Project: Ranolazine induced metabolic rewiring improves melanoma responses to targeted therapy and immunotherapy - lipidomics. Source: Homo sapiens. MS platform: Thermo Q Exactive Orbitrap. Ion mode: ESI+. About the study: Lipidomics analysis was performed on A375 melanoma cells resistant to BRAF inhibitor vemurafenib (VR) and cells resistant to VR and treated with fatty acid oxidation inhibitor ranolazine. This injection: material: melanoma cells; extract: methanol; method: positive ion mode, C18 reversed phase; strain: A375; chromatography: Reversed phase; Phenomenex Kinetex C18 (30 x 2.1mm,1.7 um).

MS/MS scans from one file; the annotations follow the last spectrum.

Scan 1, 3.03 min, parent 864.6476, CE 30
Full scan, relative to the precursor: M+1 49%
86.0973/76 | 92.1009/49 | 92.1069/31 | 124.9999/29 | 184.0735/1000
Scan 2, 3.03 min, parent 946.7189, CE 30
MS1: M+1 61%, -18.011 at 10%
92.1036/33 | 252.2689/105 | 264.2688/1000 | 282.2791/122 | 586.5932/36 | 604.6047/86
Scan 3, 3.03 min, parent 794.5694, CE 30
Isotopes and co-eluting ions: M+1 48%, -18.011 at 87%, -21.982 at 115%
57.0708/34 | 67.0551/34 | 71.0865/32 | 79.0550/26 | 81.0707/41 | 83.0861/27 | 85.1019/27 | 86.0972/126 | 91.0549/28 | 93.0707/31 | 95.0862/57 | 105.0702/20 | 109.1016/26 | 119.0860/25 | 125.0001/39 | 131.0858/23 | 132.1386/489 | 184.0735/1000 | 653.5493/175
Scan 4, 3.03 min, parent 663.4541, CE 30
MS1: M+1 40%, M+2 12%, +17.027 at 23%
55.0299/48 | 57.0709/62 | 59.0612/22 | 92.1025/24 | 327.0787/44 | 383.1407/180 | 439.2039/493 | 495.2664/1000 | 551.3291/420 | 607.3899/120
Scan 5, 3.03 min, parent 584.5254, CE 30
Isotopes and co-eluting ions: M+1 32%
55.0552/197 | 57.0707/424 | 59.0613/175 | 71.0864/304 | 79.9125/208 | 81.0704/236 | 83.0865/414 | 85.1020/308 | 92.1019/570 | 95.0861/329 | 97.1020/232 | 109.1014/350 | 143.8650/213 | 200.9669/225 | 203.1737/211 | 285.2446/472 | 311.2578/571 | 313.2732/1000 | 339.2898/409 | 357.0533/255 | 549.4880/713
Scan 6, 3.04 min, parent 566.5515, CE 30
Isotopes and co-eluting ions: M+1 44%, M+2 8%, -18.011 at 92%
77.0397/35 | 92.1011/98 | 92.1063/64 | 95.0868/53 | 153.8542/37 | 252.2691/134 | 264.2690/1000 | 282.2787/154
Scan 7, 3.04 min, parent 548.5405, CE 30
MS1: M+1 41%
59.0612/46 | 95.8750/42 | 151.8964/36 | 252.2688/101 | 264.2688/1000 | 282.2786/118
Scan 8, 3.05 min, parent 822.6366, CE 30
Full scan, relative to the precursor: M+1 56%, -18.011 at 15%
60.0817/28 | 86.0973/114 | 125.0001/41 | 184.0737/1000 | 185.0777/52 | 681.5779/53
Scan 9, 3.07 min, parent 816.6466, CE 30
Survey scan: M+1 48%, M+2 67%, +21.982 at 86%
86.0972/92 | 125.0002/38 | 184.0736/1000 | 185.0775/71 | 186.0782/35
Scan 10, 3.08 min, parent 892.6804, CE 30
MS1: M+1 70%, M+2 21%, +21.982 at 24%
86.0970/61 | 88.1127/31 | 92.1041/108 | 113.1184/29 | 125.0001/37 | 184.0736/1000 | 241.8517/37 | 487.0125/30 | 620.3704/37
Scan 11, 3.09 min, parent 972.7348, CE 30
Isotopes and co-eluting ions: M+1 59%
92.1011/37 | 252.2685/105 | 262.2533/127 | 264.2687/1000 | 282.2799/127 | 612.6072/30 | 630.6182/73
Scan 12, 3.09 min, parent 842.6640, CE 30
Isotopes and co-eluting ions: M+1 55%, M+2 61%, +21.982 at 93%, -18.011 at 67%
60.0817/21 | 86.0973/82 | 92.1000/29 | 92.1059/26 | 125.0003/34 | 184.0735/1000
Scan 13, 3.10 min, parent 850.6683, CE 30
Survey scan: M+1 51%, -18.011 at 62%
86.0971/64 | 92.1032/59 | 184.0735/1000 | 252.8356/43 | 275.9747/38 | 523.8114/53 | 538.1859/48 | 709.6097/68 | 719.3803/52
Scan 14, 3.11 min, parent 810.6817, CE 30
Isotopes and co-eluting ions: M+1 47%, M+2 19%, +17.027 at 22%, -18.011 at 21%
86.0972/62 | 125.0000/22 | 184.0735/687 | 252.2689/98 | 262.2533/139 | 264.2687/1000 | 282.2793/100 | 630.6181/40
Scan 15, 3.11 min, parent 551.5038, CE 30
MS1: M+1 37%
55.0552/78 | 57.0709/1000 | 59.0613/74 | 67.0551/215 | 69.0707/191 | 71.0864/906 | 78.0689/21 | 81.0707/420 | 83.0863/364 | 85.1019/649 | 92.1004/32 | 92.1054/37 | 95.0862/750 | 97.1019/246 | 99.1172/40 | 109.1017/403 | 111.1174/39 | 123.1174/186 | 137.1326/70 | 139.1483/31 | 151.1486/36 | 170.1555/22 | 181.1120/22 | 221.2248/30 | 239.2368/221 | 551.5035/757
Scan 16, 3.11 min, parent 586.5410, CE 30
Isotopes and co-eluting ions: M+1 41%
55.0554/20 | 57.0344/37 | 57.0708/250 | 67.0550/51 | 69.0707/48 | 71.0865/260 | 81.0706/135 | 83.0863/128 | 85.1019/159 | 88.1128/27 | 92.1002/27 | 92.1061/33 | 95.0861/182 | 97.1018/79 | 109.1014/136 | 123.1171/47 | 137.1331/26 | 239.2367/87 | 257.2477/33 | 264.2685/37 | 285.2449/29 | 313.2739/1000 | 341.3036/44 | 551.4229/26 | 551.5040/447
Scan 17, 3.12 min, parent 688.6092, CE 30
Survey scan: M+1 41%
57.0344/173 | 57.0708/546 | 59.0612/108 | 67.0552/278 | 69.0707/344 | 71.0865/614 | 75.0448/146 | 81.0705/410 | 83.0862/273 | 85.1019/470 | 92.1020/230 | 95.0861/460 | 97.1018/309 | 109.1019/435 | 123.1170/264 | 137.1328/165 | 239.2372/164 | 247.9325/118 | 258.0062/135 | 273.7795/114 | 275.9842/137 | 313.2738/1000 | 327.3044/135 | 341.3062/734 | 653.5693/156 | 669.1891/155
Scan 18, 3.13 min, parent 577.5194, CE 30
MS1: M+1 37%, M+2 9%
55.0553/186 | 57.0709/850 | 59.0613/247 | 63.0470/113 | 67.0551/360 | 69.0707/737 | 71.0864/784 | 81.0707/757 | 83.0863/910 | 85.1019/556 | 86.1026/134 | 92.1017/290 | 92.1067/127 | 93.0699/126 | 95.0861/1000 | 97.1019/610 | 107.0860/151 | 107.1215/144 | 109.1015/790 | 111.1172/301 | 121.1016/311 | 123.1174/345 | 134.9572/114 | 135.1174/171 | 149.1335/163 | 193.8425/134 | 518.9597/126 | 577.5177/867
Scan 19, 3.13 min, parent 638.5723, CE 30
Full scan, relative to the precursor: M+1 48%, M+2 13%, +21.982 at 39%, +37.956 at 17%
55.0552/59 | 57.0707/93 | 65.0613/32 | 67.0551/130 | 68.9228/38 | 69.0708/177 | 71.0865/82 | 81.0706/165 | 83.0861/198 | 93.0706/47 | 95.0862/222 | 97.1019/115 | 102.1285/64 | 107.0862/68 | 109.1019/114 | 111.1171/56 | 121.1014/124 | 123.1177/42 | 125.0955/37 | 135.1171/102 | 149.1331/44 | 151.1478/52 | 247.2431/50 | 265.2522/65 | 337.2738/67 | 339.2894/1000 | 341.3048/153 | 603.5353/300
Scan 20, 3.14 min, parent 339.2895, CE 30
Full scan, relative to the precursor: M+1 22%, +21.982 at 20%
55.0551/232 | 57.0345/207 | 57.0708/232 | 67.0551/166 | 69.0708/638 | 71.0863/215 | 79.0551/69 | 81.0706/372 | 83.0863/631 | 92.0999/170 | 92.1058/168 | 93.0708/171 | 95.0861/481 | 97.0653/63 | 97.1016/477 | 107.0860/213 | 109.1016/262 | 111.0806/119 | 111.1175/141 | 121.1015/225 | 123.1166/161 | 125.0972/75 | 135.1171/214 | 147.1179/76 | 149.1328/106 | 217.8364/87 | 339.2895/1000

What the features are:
1 (864.6476): phosphatidylcholine; PC 42:5; C50H90NO8P; [M+H]+. Only the total of carbons and double bonds is known.
Peak assignments: m/z 86.0973 C5H12N+ | m/z 184.0735 C5H15NO4P+
2 (946.7189): Likely formula C52H99NO13 ([M+H]+, ion C52H100NO13+).
Peak assignments: m/z 252.2689 C17H34N+ | m/z 264.2688 C18H34N+ | m/z 604.6047 C40H78NO2+
3 (794.5694): Composition C45H81NO8P+; not identified further. Class: Glycerophospholipids.
Peak assignments: m/z 81.0707 C6H9+ | m/z 86.0972 C5H12N+ | m/z 95.0862 C7H11+ | m/z 132.1386 C7H18NO+ | m/z 184.0735 C5H15NO4P+
4 (663.4541): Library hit: Tris(2,4-di-tert-butylphenyl)phosphate; C42H63O4P; [M+H]+; CC(C)(C)c1ccc(OP(=O)(Oc2ccc(C(C)(C)C)cc2C(C)(C)C)Oc2ccc(C(C)(C)C)cc2C(C)(C)C)c(C(C)(C)C)c1. Belongs to Organic acids and derivatives / Organic phosphoric acids and derivatives.
Peak assignments: m/z 439.2039 C26H32O4P+ | m/z 495.2664 C30H40O4P+ (loss of C12H24) | m/z 551.3291 C34H48O4P+ (loss of C8H16)
5 (584.5254): Level 3: DG 32:1 | C35H66O5 | [M+NH4]+. Only the total of carbons and double bonds is known.
Peak assignments: m/z 55.0552 C4H7+ | m/z 57.0707 C4H9+ | m/z 71.0864 C5H11+ | m/z 81.0704 C6H9+ | m/z 83.0865 C6H11+ | m/z 85.1020 C6H13+ | m/z 95.0861 C7H11+ | m/z 97.1020 C7H13+ | m/z 109.1014 C8H13+ | m/z 285.2446 C17H33O3+ | m/z 339.2898 C21H39O3+ | m/z 549.4880 C35H65O4+ (loss of H2O + NH3)
6 (566.5515): ceramide; Cer 18:1;O2/18:0; C36H71NO3; [M+H]+.
Peak assignments: m/z 95.0868 C7H11+ | m/z 252.2691 C17H34N+ | m/z 264.2690 C18H34N+
7 (548.5405): Head-group and chain ions give ceramide: Cer 18:1;O2/18:0, C36H71NO3, [M+H-H2O]+. Double-bond positions are not determined.
Peak assignments: m/z 252.2688 C17H34N+ | m/z 264.2688 C18H34N+
8 (822.6366): [M+H]+ of PC O-40:5, C48H88NO7P (rule-based lipid annotation).
Peak assignments: m/z 86.0973 C5H12N+ | m/z 125.0001 C2H6O4P+ | m/z 184.0737 C5H15NO4P+
9 (816.6466): phosphatidylcholine; PC 38:1; C46H90NO8P; [M+H]+.
Peak assignments: m/z 86.0972 C5H12N+ | m/z 184.0736 C5H15NO4P+
10 (892.6804): phosphatidylcholine; PC 44:5; C52H94NO8P; [M+H]+.
Peak assignments: m/z 86.0970 C5H12N+ | m/z 184.0736 C5H15NO4P+
11 (972.7348): Lipid Hex2Cer 42:2;O2 (C54H101NO13, [M+H]+); chains and positions are not fixed. (p = 0.98).
Peak assignments: m/z 262.2533 C18H32N+ | m/z 264.2687 C18H34N+ | m/z 282.2799 C18H36NO+
12 (842.6640): [M+H]+ of PC 40:2, C48H92NO8P (rule-based lipid annotation).
Peak assignments: m/z 86.0973 C5H12N+ | m/z 184.0735 C5H15NO4P+
13 (850.6683): ether phosphatidylcholine; PC O-42:5; C50H92NO7P; [M+H]+. Only the total of carbons and double bonds is known.
Peak assignments: m/z 86.0971 C5H12N+ | m/z 184.0735 C5H15NO4P+
14 (810.6817): Fragments are those of a hexosylceramide. Mass fits HexCer 18:1;O2/24:1, C48H91NO8, as [M+H]+.
Peak assignments: m/z 252.2689 C17H34N+ | m/z 262.2533 C18H32N+ | m/z 264.2687 C18H34N+ | m/z 282.2793 C18H36NO+
15 (551.5038): Composition C35H67O4+; not identified further. Class: Glycerolipids.
Peak assignments: m/z 55.0552 C4H7+ | m/z 57.0709 C4H9+ | m/z 67.0551 C5H7+ | m/z 69.0707 C5H9+ | m/z 71.0864 C5H11+ | m/z 81.0707 C6H9+ | m/z 83.0863 C6H11+ | m/z 85.1019 C6H13+ | m/z 95.0862 C7H11+ | m/z 97.1019 C7H13+ | m/z 99.1172 C7H15+ | m/z 109.1017 C8H13+ | m/z 123.1174 C9H15+ | m/z 137.1326 C10H17+ | m/z 551.5035 precursor
16 (586.5410): Head-group and chain ions give diacylglycerol: DG 16:0_16:0, C35H68O5, [M+NH4]+.
Peak assignments: m/z 57.0708 C4H9+ | m/z 67.0550 C5H7+ | m/z 69.0707 C5H9+ | m/z 71.0865 C5H11+ | m/z 81.0706 C6H9+ | m/z 83.0863 C6H11+ | m/z 85.1019 C6H13+ | m/z 95.0861 C7H11+ | m/z 97.1018 C7H13+ | m/z 109.1014 C8H13+ | m/z 123.1171 C9H15+ | m/z 313.2739 C19H37O3+ | m/z 551.5040 C35H67O4+ (loss of H2O + NH3)
17 (688.6092): Composition C40H82NO7+; not identified further. Class: Glycerolipids.
Peak assignments: m/z 57.0344 C3H5O+ | m/z 57.0708 C4H9+ | m/z 67.0552 C5H7+ | m/z 69.0707 C5H9+ | m/z 71.0865 C5H11+ | m/z 75.0448 C3H7O2+ | m/z 81.0705 C6H9+ | m/z 83.0862 C6H11+ | m/z 85.1019 C6H13+ | m/z 95.0861 C7H11+ | m/z 97.1018 C7H13+ | m/z 109.1019 C8H13+ | m/z 123.1170 C9H15+ | m/z 137.1328 C10H17+ | m/z 239.2372 C16H31O+ | m/z 313.2738 C19H37O3+ | m/z 341.3062 C21H41O3+
18 (577.5194): Unknown.
19 (638.5723): Fragments are those of a diacylglycerol. Mass fits DG 18:1_18:1, C39H72O5, as [M+NH4]+. Chain lengths come from the fragments; sn-positions and double-bond positions are open.
Peak assignments: m/z 55.0552 C4H7+ | m/z 57.0707 C4H9+ | m/z 67.0551 C5H7+ | m/z 69.0708 C5H9+ | m/z 71.0865 C5H11+ | m/z 81.0706 C6H9+ | m/z 83.0861 C6H11+ | m/z 93.0706 C7H9+ | m/z 95.0862 C7H11+ | m/z 97.1019 C7H13+ | m/z 102.1285 C6H16N+ | m/z 107.0862 C8H11+ | m/z 109.1019 C8H13+ | m/z 111.1171 C8H15+ | m/z 121.1014 C9H13+ | m/z 123.1177 C9H15+ | m/z 135.1171 C10H15+ | m/z 149.1331 C11H17+ | m/z 247.2431 C18H31+ | m/z 337.2738 C21H37O3+ | m/z 603.5353 C39H71O4+ (loss of H2O + NH3)
20 (339.2895): Composition C21H39O3+; not identified further. Class: Glycerolipids. Possibly formed in the source. (p = 1.00).
Peak assignments: m/z 55.0551 C4H7+ | m/z 57.0345 C3H5O+ | m/z 57.0708 C4H9+ | m/z 67.0551 C5H7+ | m/z 69.0708 C5H9+ | m/z 71.0863 C5H11+ | m/z 79.0551 C6H7+ | m/z 81.0706 C6H9+ | m/z 83.0863 C6H11+ | m/z 93.0708 C7H9+ | m/z 95.0861 C7H11+ | m/z 97.0653 C6H9O+ | m/z 97.1016 C7H13+ | m/z 107.0860 C8H11+ | m/z 109.1016 C8H13+ | m/z 111.0806 C7H11O+ | m/z 111.1175 C8H15+ | m/z 121.1015 C9H13+ | m/z 123.1166 C9H15+ | m/z 125.0972 C8H13O+ | m/z 135.1171 C10H15+ | m/z 147.1179 C11H15+ (loss of C10H24O3) | m/z 149.1328 C11H17+ (loss of C10H22O3) | m/z 339.2895 precursor
